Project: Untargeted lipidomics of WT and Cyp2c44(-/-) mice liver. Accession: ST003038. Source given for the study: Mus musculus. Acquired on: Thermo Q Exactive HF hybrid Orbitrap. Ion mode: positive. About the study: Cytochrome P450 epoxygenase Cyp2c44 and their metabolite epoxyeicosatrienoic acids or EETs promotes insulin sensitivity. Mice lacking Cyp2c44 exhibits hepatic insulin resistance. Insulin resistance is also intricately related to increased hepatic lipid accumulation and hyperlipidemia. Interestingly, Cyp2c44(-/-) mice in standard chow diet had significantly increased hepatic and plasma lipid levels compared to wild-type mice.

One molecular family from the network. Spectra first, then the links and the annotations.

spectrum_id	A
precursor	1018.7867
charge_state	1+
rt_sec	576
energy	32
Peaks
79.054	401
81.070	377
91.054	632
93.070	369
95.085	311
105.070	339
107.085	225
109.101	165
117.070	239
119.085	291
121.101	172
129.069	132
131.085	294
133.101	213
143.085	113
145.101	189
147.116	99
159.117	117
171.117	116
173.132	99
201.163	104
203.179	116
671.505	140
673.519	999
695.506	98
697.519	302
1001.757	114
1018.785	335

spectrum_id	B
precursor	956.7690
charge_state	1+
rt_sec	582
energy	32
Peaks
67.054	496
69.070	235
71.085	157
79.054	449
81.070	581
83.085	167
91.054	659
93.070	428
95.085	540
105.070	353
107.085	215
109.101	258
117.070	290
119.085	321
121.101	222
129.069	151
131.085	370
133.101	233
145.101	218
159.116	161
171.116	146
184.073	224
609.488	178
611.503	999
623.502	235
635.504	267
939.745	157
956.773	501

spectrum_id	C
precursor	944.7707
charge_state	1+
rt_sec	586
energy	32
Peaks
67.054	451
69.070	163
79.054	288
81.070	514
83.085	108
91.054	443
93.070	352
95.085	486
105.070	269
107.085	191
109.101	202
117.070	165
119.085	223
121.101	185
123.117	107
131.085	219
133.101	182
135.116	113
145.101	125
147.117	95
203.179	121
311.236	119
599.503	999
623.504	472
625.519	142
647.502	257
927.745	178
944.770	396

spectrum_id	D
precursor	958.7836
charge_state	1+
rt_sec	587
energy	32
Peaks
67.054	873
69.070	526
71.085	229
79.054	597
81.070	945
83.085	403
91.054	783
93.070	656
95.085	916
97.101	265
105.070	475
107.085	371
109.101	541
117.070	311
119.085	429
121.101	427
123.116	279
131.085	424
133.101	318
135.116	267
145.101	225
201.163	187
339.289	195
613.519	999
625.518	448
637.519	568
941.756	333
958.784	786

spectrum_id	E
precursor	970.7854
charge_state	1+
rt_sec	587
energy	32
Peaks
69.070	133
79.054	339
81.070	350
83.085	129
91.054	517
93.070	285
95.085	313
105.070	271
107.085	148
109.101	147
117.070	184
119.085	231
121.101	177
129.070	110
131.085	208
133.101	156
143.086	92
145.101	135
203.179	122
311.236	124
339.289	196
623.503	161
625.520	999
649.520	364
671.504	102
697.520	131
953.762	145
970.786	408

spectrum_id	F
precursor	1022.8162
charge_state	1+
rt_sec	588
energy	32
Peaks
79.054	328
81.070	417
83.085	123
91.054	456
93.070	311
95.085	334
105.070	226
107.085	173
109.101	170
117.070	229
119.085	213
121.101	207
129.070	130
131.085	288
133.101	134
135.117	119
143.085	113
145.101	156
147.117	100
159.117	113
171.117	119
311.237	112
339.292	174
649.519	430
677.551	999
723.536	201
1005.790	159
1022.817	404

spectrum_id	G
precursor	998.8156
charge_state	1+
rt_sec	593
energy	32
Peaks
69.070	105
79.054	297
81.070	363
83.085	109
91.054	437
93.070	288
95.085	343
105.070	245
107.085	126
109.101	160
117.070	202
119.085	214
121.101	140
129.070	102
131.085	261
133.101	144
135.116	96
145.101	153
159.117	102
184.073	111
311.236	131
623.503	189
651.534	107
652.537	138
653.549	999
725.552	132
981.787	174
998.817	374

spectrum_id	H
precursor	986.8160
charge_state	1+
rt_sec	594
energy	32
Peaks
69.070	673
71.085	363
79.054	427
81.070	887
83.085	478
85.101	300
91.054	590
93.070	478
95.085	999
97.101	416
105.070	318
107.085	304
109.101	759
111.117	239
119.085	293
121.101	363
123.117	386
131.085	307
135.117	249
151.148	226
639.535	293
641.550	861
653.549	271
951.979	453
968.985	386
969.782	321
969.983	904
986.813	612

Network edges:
D - B: 2.015 (+H2)
E - D: 12.002 (+C)
D - C: 14.013 (+CH2)
H - D: 28.032 (+C2H4)
G - B: 42.047 (+C3H6)
A - E: 48.001 (+C4)
F - E: 52.031 (+C4H4)

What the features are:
D: Lipid: TG 59:10 (C62H100O6, [M+NH4]+). Only the total of carbons and double bonds is known.
B: [M+NH4]+ of TG 59:11, C62H98O6 (rule-based lipid annotation).
E: Level 3: TG 60:11 | C63H100O6 | [M+NH4]+.
C: Lipid: TG 58:10 (C61H98O6, [M+NH4]+).
H: Precursor ion composition C64H108NO6+; no structure assigned.
G: Fragment formulas: 653.549 C43H73O4+, 91.054 C7H7+, 81.070 C6H9+. [M+NH4]+ of TG 62:11, C65H104O6 (rule-based lipid annotation). Sum composition; the individual chains are not resolved.
A: Likely formula C67H100O6 ([M+NH4]+, ion C67H104NO6+).
F: Ion formula probably C67H108NO6+.
